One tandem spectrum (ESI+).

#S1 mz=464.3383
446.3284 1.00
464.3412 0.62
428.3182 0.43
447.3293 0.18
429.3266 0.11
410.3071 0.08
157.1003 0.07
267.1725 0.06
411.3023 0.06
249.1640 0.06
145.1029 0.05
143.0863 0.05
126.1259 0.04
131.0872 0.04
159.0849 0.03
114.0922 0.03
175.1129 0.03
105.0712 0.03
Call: Ion C27H46NO5+, likely [M+H]+ of C27H45NO5; structure open. Confidence 0.96. tR 2.5 min.

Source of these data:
Acquired on: Maxis II HD Bruker q-TOF
Preparation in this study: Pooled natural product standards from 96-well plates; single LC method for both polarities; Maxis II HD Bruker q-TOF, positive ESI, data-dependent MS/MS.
Run details: run type: standard
Study: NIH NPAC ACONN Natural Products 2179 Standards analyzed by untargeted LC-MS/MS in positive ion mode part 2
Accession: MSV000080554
